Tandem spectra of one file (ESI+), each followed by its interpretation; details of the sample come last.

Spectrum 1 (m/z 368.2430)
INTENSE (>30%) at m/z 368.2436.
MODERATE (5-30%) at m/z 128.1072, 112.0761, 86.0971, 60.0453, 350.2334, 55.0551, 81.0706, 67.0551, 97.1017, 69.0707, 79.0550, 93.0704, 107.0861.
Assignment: The ion is C20H34NO5+. Estimated probability 0.98. Collision energy 27.5.
Fragment ions: 368.2436 = C20H34NO5+ (precursor) | 350.2334 = C20H32NO4+ | 128.1072 = C7H14NO+ | 112.0761 = C6H10NO+ | 107.0861 = C8H11+ | 97.1017 = C7H13+ | 93.0704 = C7H9+ | 86.0971 = C5H12N+ | 81.0706 = C6H9+ | 79.0550 = C6H7+ | 69.0707 = C5H9+ | 67.0551 = C5H7+ | 60.0453 = C2H6NO+ | 55.0551 = C4H7+

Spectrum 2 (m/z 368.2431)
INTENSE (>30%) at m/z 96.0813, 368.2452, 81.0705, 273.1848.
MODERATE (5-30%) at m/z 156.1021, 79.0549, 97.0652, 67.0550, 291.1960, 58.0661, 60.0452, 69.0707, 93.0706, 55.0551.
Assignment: The ion is C20H34NO5+. Estimated probability 1.00. Collision energy 27.5.
Fragment ions: 368.2452 = C20H34NO5+ (precursor) | 291.1960 = C18H27O3+ | 273.1848 = C18H25O2+ | 156.1021 = C8H14NO2+ | 97.0652 = C6H9O+ | 96.0813 = C6H10N+ | 93.0706 = C7H9+ | 81.0705 = C6H9+ | 79.0549 = C6H7+ | 69.0707 = C5H9+ | 67.0550 = C5H7+ | 60.0452 = C2H6NO+ | 58.0661 = C3H8N+ | 55.0551 = C4H7+

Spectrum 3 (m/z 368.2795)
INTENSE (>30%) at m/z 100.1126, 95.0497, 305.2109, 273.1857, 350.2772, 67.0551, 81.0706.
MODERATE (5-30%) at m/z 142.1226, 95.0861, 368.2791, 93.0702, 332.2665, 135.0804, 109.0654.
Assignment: The ion is C21H38NO4+. Estimated probability 0.99. Collision energy 27.5.
Fragment ions: 368.2791 = C21H38NO4+ (precursor) | 305.2109 = C19H29O3+ | 273.1857 = C18H25O2+ | 142.1226 = C8H16NO+ | 135.0804 = C9H11O+ | 109.0654 = C7H9O+ | 100.1126 = C6H14N+ | 95.0861 = C7H11+ | 95.0497 = C6H7O+ | 93.0702 = C7H9+ | 81.0706 = C6H9+ | 67.0551 = C5H7+

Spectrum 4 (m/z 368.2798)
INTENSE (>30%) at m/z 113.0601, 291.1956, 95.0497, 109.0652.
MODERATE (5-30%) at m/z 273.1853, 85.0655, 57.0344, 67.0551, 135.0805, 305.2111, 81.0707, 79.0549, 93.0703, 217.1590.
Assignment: The ion is C21H38NO4+. Estimated probability 0.99. Collision energy 27.5.
Fragment ions: 305.2111 = C19H29O3+ | 291.1956 = C18H27O3+ | 273.1853 = C18H25O2+ | 135.0805 = C9H11O+ | 113.0601 = C6H9O2+ | 109.0652 = C7H9O+ | 95.0497 = C6H7O+ | 93.0703 = C7H9+ | 85.0655 = C5H9O+ | 81.0707 = C6H9+ | 79.0549 = C6H7+ | 67.0551 = C5H7+ | 57.0344 = C3H5O+

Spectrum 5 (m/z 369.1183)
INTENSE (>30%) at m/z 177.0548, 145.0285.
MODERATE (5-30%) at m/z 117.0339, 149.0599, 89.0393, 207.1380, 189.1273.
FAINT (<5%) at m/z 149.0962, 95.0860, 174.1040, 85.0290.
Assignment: C17H20O9, seen as [M+H]+. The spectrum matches 4-Feruloylquinic acid, COc1cc(C=CC(=O)OC2C(O)CC(O)(C(=O)O)CC2O)ccc1O (MSI level 2). Could also be 3-O-Feruloylquinic acid (COc1cc(C=CC(=O)OC2CC(O)(C(=O)O)CC(O)C2O)ccc1O). Belongs to Organic oxygen compounds > Organooxygen compounds. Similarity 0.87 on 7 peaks. Collision energy 27.5.
Fragment ions: 177.0548 = C10H9O3+ | 149.0599 = C9H9O2+ | 145.0285 = C9H5O2+ | 117.0339 = C8H5O+ | 89.0393 = C7H5+

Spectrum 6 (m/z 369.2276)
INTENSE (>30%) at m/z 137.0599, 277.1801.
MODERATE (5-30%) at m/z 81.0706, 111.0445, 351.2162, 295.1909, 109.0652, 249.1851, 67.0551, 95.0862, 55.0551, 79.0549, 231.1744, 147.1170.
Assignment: The ion is C20H33O6+. Estimated probability 0.92. Collision energy 27.5.
Fragment ions: 295.1909 = C17H27O4+ | 277.1801 = C17H25O3+ | 249.1851 = C16H25O2+ | 231.1744 = C16H23O+ | 147.1170 = C11H15+ | 137.0599 = C8H9O2+ | 111.0445 = C6H7O2+ | 109.0652 = C7H9O+ | 95.0862 = C7H11+ | 81.0706 = C6H9+ | 79.0549 = C6H7+ | 67.0551 = C5H7+ | 55.0551 = C4H7+

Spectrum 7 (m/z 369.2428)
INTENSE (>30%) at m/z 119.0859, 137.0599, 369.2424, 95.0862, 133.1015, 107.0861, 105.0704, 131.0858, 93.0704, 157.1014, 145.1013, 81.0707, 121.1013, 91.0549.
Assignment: The ion is C24H33O3+. Estimated probability 1.00. Collision energy 27.5.
Fragment ions: 369.2424 = C24H33O3+ (precursor) | 157.1014 = C12H13+ | 145.1013 = C11H13+ | 137.0599 = C8H9O2+ | 133.1015 = C10H13+ | 131.0858 = C10H11+ | 121.1013 = C9H13+ | 119.0859 = C9H11+ | 107.0861 = C8H11+ | 105.0704 = C8H9+ | 95.0862 = C7H11+ | 93.0704 = C7H9+ | 91.0549 = C7H7+ | 81.0707 = C6H9+

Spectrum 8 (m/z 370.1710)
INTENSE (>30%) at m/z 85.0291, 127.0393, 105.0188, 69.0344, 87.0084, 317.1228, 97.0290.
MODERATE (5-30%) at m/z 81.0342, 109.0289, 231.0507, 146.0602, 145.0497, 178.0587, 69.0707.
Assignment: The ion is C14H28NO10+. Estimated probability 0.99. Collision energy 27.5.
Fragment ions: 317.1228 = C14H21O8+ | 145.0497 = C6H9O4+ | 127.0393 = C6H7O3+ | 109.0289 = C6H5O2+ | 105.0188 = C3H5O4+ | 97.0290 = C5H5O2+ | 87.0084 = C3H3O3+ | 85.0291 = C4H5O2+ | 81.0342 = C5H5O+ | 69.0707 = C5H9+ | 69.0344 = C4H5O+

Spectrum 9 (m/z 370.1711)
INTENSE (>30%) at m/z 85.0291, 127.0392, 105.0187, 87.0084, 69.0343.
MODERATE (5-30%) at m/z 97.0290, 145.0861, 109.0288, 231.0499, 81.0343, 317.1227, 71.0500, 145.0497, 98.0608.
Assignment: Ion C14H28NO10+, likely [M+NH4]+ of C14H24O10; structure open. Estimated probability 0.98. Collision energy 27.5.
Fragment ions: 145.0861 = C7H13O3+ | 145.0497 = C6H9O4+ | 127.0392 = C6H7O3+ | 109.0288 = C6H5O2+ | 105.0187 = C3H5O4+ | 97.0290 = C5H5O2+ | 87.0084 = C3H3O3+ | 85.0291 = C4H5O2+ | 81.0343 = C5H5O+ | 71.0500 = C4H7O+ | 69.0343 = C4H5O+

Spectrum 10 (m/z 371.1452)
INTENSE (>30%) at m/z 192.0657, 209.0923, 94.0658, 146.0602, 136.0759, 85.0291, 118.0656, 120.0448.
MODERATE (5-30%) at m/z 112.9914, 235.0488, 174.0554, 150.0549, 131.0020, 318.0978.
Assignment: Ion C16H23N2O8+, likely [M+H]+ of C16H22N2O8; structure open. Class: Organooxygen compounds. Estimated probability 0.98. Collision energy 27.5.
Fragment ions: 318.0978 = C16H16NO6+ | 235.0488 = C11H9NO5+• | 209.0923 = C10H13N2O3+ | 192.0657 = C10H10NO3+ | 174.0554 = C10H8NO2+ | 150.0549 = C8H8NO2+ | 146.0602 = C9H8NO+ | 136.0759 = C8H10NO+ | 120.0448 = C7H6NO+ | 118.0656 = C8H8N+ | 94.0658 = C6H8N+ | 85.0291 = C4H5O2+
Structure candidates for C16H22N2O8 [M+H]+, most likely first: NC(CC(=O)c1ccccc1NC1OC(CO)C(O)C(O)C1O)C(=O)O (0.45) | not listed (0.55)

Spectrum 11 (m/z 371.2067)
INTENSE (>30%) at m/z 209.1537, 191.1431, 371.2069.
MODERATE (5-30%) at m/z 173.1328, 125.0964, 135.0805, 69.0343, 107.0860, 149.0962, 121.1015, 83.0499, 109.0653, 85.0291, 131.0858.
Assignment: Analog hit: 2-Cyclohexen-1-one, 3-[3-(beta-D-glucopyranosyloxy)butyl]-2,4,4-trimethyl- | CC(CC=C1C(C)C(=O)CCC1(C)C)OC1OC(CO)C(O)C(O)C1O | [M+H]+ | delta -2.0157 | -H2. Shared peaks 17, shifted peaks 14. Ion C19H31O7+, neutral C19H30O7. Treat the relationship as a lead only. Collision energy 27.5.
Fragment ions: 371.2069 = C19H31O7+ (precursor) | 209.1537 = C13H21O2+ | 191.1431 = C13H19O+ | 173.1328 = C13H17+ | 149.0962 = C10H13O+ | 135.0805 = C9H11O+ | 131.0858 = C10H11+ | 125.0964 = C8H13O+ | 121.1015 = C9H13+ | 109.0653 = C7H9O+ | 107.0860 = C8H11+ | 85.0291 = C4H5O2+ | 83.0499 = C5H7O+ | 69.0343 = C4H5O+

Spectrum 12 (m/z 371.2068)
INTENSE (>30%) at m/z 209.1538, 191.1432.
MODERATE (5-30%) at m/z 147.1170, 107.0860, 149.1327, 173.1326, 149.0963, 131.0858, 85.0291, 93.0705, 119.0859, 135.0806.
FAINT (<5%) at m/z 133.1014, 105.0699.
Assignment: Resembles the [M+H]+ spectrum of 3,5,5-Trimethyl-4-[3-(beta-D-glucopyranosyloxy)butyl]-2-cyclohexene-1-one (CC1=CC(=O)CC(C)(C)C1CCC(C)OC1OC(CO)C(O)C(O)C1O, m/z 373.2221); the precursor differs by -H2. 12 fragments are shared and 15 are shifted. That gives C19H30O7 ([M+H]+). The link is tentative. Collision energy 27.5.
Fragment ions: 209.1538 = C13H21O2+ | 191.1432 = C13H19O+ | 173.1326 = C13H17+ | 149.1327 = C11H17+ | 149.0963 = C10H13O+ | 147.1170 = C11H15+ | 135.0806 = C9H11O+ | 133.1014 = C10H13+ | 131.0858 = C10H11+ | 119.0859 = C9H11+ | 107.0860 = C8H11+ | 105.0699 = C8H9+ | 93.0705 = C7H9+ | 85.0291 = C4H5O2+

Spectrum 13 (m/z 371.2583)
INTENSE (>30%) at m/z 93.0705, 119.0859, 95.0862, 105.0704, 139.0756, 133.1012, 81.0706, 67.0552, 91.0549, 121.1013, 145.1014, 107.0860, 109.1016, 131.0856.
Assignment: The ion is C24H35O3+. Estimated probability 0.99. Collision energy 27.5.
Fragment ions: 145.1014 = C11H13+ | 139.0756 = C8H11O2+ | 133.1012 = C10H13+ | 131.0856 = C10H11+ | 121.1013 = C9H13+ | 119.0859 = C9H11+ | 109.1016 = C8H13+ | 107.0860 = C8H11+ | 105.0704 = C8H9+ | 95.0862 = C7H11+ | 93.0705 = C7H9+ | 91.0549 = C7H7+ | 81.0706 = C6H9+ | 67.0552 = C5H7+

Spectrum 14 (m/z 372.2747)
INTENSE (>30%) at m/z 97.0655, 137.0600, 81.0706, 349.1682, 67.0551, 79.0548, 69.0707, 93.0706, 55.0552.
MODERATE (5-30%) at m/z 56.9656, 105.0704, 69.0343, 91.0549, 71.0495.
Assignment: Ion C20H38NO5+, likely [M+NH4]+ of C20H34O5; structure open. Estimated probability 0.90. Collision energy 27.5.
Fragment ions: 137.0600 = C8H9O2+ | 105.0704 = C8H9+ | 97.0655 = C6H9O+ | 93.0706 = C7H9+ | 91.0549 = C7H7+ | 81.0706 = C6H9+ | 79.0548 = C6H7+ | 71.0495 = C4H7O+ | 69.0707 = C5H9+ | 69.0343 = C4H5O+ | 67.0551 = C5H7+ | 55.0552 = C4H7+

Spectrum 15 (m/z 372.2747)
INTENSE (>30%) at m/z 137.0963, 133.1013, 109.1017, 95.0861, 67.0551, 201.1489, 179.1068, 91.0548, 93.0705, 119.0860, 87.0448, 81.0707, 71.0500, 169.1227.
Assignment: Ion C20H38NO5+, likely [M+NH4]+ of C20H34O5; structure open. Estimated probability 0.93. Collision energy 27.5.
Fragment ions: 201.1489 = C11H21O3+ | 179.1068 = C11H15O2+ | 169.1227 = C10H17O2+ | 137.0963 = C9H13O+ | 133.1013 = C10H13+ | 119.0860 = C9H11+ | 109.1017 = C8H13+ | 95.0861 = C7H11+ | 93.0705 = C7H9+ | 91.0548 = C7H7+ | 87.0448 = C4H7O2+ | 81.0707 = C6H9+ | 71.0500 = C4H7O+ | 67.0551 = C5H7+

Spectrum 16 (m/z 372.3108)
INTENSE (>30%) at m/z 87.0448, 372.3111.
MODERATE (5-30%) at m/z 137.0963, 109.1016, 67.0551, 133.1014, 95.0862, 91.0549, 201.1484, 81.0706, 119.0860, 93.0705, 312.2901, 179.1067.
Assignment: Ion formula probably C21H42NO4+. Estimated probability 0.87. Collision energy 27.5.
Fragment ions: 372.3111 = C21H42NO4+ (precursor) | 312.2901 = C19H38NO2+ | 201.1484 = C11H21O3+ | 179.1067 = C11H15O2+ | 137.0963 = C9H13O+ | 133.1014 = C10H13+ | 119.0860 = C9H11+ | 109.1016 = C8H13+ | 95.0862 = C7H11+ | 93.0705 = C7H9+ | 91.0549 = C7H7+ | 87.0448 = C4H7O2+ | 81.0706 = C6H9+ | 67.0551 = C5H7+

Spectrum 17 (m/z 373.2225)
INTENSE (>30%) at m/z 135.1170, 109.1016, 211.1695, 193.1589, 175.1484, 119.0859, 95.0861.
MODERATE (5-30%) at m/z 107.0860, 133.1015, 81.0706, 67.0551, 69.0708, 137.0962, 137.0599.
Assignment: [M+H]+, C19H32O7, CC1=CC(=O)CC(C)(C)C1CCC(C)OC1OC(CO)C(O)C(O)C1O, 3,5,5-Trimethyl-4-[3-(beta-D-glucopyranosyloxy)butyl]-2-cyclohexene-1-one [level 2] Could also be CC1=C(CCC(C)OC2OC(CO)C(O)C(O)C2O)C(C)(C)CC(=O)C1. Class: Fatty Acyls. Collision energy 27.5.
Fragment ions: 211.1695 = C13H23O2+ | 193.1589 = C13H21O+ | 175.1484 = C13H19+ | 137.0962 = C9H13O+ | 135.1170 = C10H15+ | 133.1015 = C10H13+ | 119.0859 = C9H11+ | 109.1016 = C8H13+ | 107.0860 = C8H11+ | 95.0861 = C7H11+ | 81.0706 = C6H9+ | 69.0708 = C5H9+ | 67.0551 = C5H7+

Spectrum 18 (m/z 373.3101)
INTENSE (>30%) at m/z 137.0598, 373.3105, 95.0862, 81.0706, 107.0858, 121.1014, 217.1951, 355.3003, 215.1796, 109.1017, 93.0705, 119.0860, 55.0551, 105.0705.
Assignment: The ion is C25H41O2+. Estimated probability 1.00. Collision energy 27.5.
Fragment ions: 373.3105 = C25H41O2+ (precursor) | 355.3003 = C25H39O+ | 217.1951 = C16H25+ | 215.1796 = C16H23+ | 137.0598 = C8H9O2+ | 121.1014 = C9H13+ | 119.0860 = C9H11+ | 109.1017 = C8H13+ | 107.0858 = C8H11+ | 105.0705 = C8H9+ | 95.0862 = C7H11+ | 93.0705 = C7H9+ | 81.0706 = C6H9+ | 55.0551 = C4H7+

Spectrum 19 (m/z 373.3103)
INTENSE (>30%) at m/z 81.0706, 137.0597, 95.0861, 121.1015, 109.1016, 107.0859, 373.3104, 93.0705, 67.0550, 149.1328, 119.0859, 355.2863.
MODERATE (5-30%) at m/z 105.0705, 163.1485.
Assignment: The ion is C25H41O2+. Estimated probability 1.00. Collision energy 27.5.
Fragment ions: 373.3104 = C25H41O2+ (precursor) | 163.1485 = C12H19+ | 149.1328 = C11H17+ | 137.0597 = C8H9O2+ | 121.1015 = C9H13+ | 119.0859 = C9H11+ | 109.1016 = C8H13+ | 107.0859 = C8H11+ | 105.0705 = C8H9+ | 95.0861 = C7H11+ | 93.0705 = C7H9+ | 81.0706 = C6H9+ | 67.0550 = C5H7+

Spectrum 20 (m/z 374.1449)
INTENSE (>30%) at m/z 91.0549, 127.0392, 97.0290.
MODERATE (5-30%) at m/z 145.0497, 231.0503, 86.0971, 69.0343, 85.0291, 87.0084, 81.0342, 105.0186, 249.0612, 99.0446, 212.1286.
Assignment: The ion is C16H24NO9+. Class: Organooxygen compounds. Estimated probability 1.00. Collision energy 27.5.
Fragment ions: 249.0612 = C9H13O8+ | 231.0503 = C9H11O7+ | 212.1286 = C11H18NO3+ | 145.0497 = C6H9O4+ | 127.0392 = C6H7O3+ | 105.0186 = C3H5O4+ | 99.0446 = C5H7O2+ | 97.0290 = C5H5O2+ | 91.0549 = C7H7+ | 87.0084 = C3H3O3+ | 85.0291 = C4H5O2+ | 81.0342 = C5H5O+ | 69.0343 = C4H5O+

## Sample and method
Study organism: Calystegia hederacea
Mass spectrometer: Q Exactive
Data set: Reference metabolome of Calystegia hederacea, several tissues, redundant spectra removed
